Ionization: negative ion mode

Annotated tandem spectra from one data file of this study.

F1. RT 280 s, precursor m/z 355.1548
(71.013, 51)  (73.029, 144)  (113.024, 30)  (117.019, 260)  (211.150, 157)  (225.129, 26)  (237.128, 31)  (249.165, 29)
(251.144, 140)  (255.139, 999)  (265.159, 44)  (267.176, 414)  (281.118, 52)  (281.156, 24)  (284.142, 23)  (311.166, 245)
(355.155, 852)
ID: Composition C21H23O5-; not identified further. Confidence 1.00.
Assigned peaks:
m/z 355.155 C21H23O5- precursor
m/z 311.166 C20H23O3- (CO2 lost)
m/z 281.118 C18H17O3- (C3H6O2 lost)
m/z 267.176 C19H23O- (C2O4 lost)
m/z 255.139 C17H19O2-
m/z 251.144 C18H19O-
m/z 211.150 C16H19-
m/z 117.019 C4H5O4-
m/z 73.029 C3H5O2-
m/z 71.013 C3H3O2-

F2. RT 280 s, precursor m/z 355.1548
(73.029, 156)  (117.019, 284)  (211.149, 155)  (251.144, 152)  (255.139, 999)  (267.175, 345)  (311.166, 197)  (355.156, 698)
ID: Composition C21H23O5-; not identified further. Confidence 1.00.
Assigned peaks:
m/z 355.156 C21H23O5- precursor
m/z 311.166 C20H23O3- (CO2 lost)
m/z 267.175 C19H23O- (C2O4 lost)
m/z 255.139 C17H19O2-
m/z 251.144 C18H19O-
m/z 211.149 C16H19-
m/z 117.019 C4H5O4-
m/z 73.029 C3H5O2-

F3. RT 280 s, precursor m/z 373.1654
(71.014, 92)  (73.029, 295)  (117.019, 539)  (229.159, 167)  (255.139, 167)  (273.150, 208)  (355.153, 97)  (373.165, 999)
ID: Composition C21H25O6-; not identified further. Confidence 1.00.
Assigned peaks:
m/z 373.165 C21H25O6- precursor
m/z 273.150 C17H21O3-
m/z 255.139 C17H19O2-
m/z 229.159 C16H21O-
m/z 117.019 C4H5O4-
m/z 73.029 C3H5O2-
m/z 71.014 C3H3O2-

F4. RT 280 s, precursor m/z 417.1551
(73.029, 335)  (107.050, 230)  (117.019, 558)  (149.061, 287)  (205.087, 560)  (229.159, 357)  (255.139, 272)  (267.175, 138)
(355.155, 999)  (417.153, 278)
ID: Composition C22H25O8-; not identified further. Confidence 0.98.
Assigned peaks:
m/z 417.153 C22H25O8- precursor
m/z 355.155 C21H23O5- (CH2O3 lost)
m/z 267.175 C19H23O-
m/z 255.139 C17H19O2-
m/z 229.159 C16H21O-
m/z 205.087 C12H13O3-
m/z 149.061 C9H9O2-
m/z 117.019 C4H5O4-
m/z 107.050 C7H7O-
m/z 73.029 C3H5O2-

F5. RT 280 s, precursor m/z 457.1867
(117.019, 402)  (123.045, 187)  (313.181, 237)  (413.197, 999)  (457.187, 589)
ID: Composition C25H29O8-; not identified further. Confidence 0.99.
Assigned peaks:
m/z 457.187 C25H29O8- precursor
m/z 413.197 C24H29O6- (CO2 lost)
m/z 313.181 C20H25O3-
m/z 123.045 C7H7O2-
m/z 117.019 C4H5O4-

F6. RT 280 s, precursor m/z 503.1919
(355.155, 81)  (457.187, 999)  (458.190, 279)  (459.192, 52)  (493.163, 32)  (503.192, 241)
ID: Composition C26H31O10-; not identified further. Confidence 0.91.
Assigned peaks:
m/z 503.192 C26H31O10- precursor
m/z 457.187 C25H29O8- (CH2O2 lost)
m/z 355.155 C21H23O5-

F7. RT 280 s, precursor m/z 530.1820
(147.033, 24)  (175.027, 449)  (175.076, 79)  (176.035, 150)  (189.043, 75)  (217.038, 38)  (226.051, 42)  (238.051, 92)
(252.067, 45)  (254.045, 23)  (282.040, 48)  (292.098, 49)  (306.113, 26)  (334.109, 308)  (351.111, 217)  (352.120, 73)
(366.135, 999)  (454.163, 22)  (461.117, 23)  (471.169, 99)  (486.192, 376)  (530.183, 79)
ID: Ion C30H28NO8-, likely [M-H]- of C30H29NO8; structure open. Confidence 0.94.
Assigned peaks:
m/z 530.183 C30H28NO8- precursor
m/z 486.192 C29H28NO6- (CO2 lost)
m/z 366.135 C21H20NO5-
m/z 352.120 C20H18NO5-
m/z 351.111 C20H17NO5-•
m/z 334.109 C20H16NO4-
m/z 292.098 C18H14NO3-
m/z 282.040 C15H8NO5-
m/z 252.067 C15H10NO3-
m/z 238.051 C14H8NO3-
m/z 226.051 C13H8NO3-
m/z 176.035 C9H6NO3-
m/z 175.076 C11H11O2-
m/z 175.027 C9H5NO3-•

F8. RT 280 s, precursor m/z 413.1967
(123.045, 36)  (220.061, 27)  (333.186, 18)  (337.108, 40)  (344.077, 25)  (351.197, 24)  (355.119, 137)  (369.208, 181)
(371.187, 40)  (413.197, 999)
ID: Composition C24H29O6-; not identified further. Confidence 0.91.
Assigned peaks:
m/z 413.197 C24H29O6- precursor
m/z 371.187 C22H27O5- (C2H2O lost)
m/z 369.208 C23H29O4- (CO2 lost)
m/z 355.119 C20H19O6- (C4H10 lost)
m/z 351.197 C23H27O3- (CH2O3 lost)
m/z 333.186 C23H25O2- (CH4O4 lost)
m/z 123.045 C7H7O2-

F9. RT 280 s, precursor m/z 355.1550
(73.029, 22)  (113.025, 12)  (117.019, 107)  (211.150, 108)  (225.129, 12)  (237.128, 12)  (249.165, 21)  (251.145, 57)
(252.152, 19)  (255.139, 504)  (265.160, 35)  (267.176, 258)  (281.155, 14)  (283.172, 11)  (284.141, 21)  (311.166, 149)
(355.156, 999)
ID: Composition C21H23O5-; not identified further. Confidence 1.00.
Assigned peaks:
m/z 355.156 C21H23O5- precursor
m/z 311.166 C20H23O3- (CO2 lost)
m/z 267.176 C19H23O- (C2O4 lost)
m/z 265.160 C19H21O- (C2H2O4 lost)
m/z 255.139 C17H19O2-
m/z 251.145 C18H19O-
m/z 249.165 C19H21-
m/z 211.150 C16H19-
m/z 117.019 C4H5O4-
m/z 73.029 C3H5O2-

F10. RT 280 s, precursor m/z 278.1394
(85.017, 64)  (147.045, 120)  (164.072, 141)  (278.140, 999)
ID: Ion C15H20NO4-, likely [M-H]- of C15H21NO4; structure open. Confidence 0.99.
Possible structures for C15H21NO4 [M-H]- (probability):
CC(C)(C)OCC(=O)NC(Cc1ccccc1)C(=O)O: 0.15
CC(C)CC(O)C(=O)NC(Cc1ccccc1)C(=O)O: 0.09
2-[(2-butoxyacetyl)amino]-3-phenylpropanoic acid, CCCCOCC(=O)NC(Cc1ccccc1)C(=O)O: 0.04
other: 0.72
Assigned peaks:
m/z 278.140 C15H20NO4- precursor
m/z 164.072 C9H10NO2-
m/z 147.045 C9H7O2-

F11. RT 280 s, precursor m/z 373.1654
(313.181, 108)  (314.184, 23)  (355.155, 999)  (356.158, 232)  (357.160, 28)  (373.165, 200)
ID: Composition C21H25O6-; not identified further. Confidence 0.99.
Assigned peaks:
m/z 373.165 C21H25O6- precursor
m/z 355.155 C21H23O5- (H2O lost)

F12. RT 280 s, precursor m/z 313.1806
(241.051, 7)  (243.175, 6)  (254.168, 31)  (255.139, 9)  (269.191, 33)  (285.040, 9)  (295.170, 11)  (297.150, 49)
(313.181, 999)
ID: Composition C20H25O3-; not identified further. Confidence 1.00.
Assigned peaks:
m/z 313.181 C20H25O3- precursor
m/z 297.150 C19H21O3- (CH4 lost)
m/z 295.170 C20H23O2- (H2O lost)
m/z 269.191 C19H25O- (CO2 lost)
m/z 255.139 C17H19O2- (C3H6O lost)
m/z 254.168 C18H22O-•
m/z 243.175 C17H23O- (C3H2O2 lost)

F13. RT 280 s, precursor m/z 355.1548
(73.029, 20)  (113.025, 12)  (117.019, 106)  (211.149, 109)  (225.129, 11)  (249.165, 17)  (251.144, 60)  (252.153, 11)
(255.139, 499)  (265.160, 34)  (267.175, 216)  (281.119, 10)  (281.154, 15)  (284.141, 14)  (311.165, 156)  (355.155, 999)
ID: Composition C21H23O5-; not identified further. Confidence 1.00.
Assigned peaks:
m/z 355.155 C21H23O5- precursor
m/z 311.165 C20H23O3- (CO2 lost)
m/z 267.175 C19H23O- (C2O4 lost)
m/z 265.160 C19H21O- (C2H2O4 lost)
m/z 255.139 C17H19O2-
m/z 251.144 C18H19O-
m/z 211.149 C16H19-
m/z 117.019 C4H5O4-

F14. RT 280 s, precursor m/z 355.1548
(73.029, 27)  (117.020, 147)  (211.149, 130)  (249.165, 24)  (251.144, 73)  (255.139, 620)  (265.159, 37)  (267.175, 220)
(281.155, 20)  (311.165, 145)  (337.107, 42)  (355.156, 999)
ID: Composition C21H23O5-; not identified further. Confidence 1.00.
Assigned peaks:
m/z 355.156 C21H23O5- precursor
m/z 311.165 C20H23O3- (CO2 lost)
m/z 267.175 C19H23O- (C2O4 lost)
m/z 265.159 C19H21O- (C2H2O4 lost)
m/z 255.139 C17H19O2-
m/z 251.144 C18H19O-
m/z 211.149 C16H19-
m/z 117.020 C4H5O4-
m/z 73.029 C3H5O2-

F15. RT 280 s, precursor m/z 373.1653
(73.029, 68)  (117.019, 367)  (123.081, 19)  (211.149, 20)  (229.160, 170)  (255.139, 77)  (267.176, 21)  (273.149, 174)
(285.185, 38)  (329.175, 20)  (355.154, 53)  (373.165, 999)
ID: Composition C21H25O6-; not identified further. Confidence 1.00.
Assigned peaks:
m/z 373.165 C21H25O6- precursor
m/z 329.175 C20H25O4- (CO2 lost)
m/z 273.149 C17H21O3-
m/z 267.176 C19H23O-
m/z 255.139 C17H19O2-
m/z 229.160 C16H21O-
m/z 211.149 C16H19-
m/z 123.081 C8H11O-
m/z 117.019 C4H5O4-
m/z 73.029 C3H5O2-

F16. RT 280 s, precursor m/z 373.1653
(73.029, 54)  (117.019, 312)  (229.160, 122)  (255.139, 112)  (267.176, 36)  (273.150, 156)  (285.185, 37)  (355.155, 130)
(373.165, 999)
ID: Composition C21H25O6-; not identified further. Confidence 1.00.
Assigned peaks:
m/z 373.165 C21H25O6- precursor
m/z 355.155 C21H23O5- (H2O lost)
m/z 273.150 C17H21O3-
m/z 267.176 C19H23O-
m/z 255.139 C17H19O2-
m/z 229.160 C16H21O-
m/z 117.019 C4H5O4-
m/z 73.029 C3H5O2-

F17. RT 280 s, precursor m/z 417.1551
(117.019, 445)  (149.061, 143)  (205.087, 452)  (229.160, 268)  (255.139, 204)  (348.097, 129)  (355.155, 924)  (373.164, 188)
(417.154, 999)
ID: Composition C22H25O8-; not identified further. Confidence 0.98.
Assigned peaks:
m/z 417.154 C22H25O8- precursor
m/z 355.155 C21H23O5- (CH2O3 lost)
m/z 255.139 C17H19O2-
m/z 229.160 C16H21O-
m/z 205.087 C12H13O3-
m/z 149.061 C9H9O2-
m/z 117.019 C4H5O4-

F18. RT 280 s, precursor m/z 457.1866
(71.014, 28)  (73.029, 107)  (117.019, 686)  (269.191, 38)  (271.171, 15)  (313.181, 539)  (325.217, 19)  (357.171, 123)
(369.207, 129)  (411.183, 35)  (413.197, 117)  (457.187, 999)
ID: Composition C25H29O8-; not identified further. Confidence 0.98.
Assigned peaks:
m/z 457.187 C25H29O8- precursor
m/z 413.197 C24H29O6- (CO2 lost)
m/z 369.207 C23H29O4- (C2O4 lost)
m/z 357.171 C21H25O5-
m/z 313.181 C20H25O3-
m/z 269.191 C19H25O-
m/z 117.019 C4H5O4-
m/z 73.029 C3H5O2-
m/z 71.014 C3H3O2-

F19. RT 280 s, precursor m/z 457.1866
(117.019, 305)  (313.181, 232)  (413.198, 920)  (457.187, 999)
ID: Composition C25H29O8-; not identified further. Confidence 0.99.
Assigned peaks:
m/z 457.187 C25H29O8- precursor
m/z 413.198 C24H29O6- (CO2 lost)
m/z 313.181 C20H25O3-
m/z 117.019 C4H5O4-

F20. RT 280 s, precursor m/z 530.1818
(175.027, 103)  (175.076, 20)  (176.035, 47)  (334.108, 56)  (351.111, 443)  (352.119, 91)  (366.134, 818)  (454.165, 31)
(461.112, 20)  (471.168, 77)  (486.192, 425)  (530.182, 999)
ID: Ion C30H28NO8-, likely [M-H]- of C30H29NO8; structure open. Confidence 0.96.
Assigned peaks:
m/z 530.182 C30H28NO8- precursor
m/z 486.192 C29H28NO6- (CO2 lost)
m/z 366.134 C21H20NO5-
m/z 352.119 C20H18NO5-
m/z 351.111 C20H17NO5-•
m/z 334.108 C20H16NO4-
m/z 176.035 C9H6NO3-
m/z 175.027 C9H5NO3-•
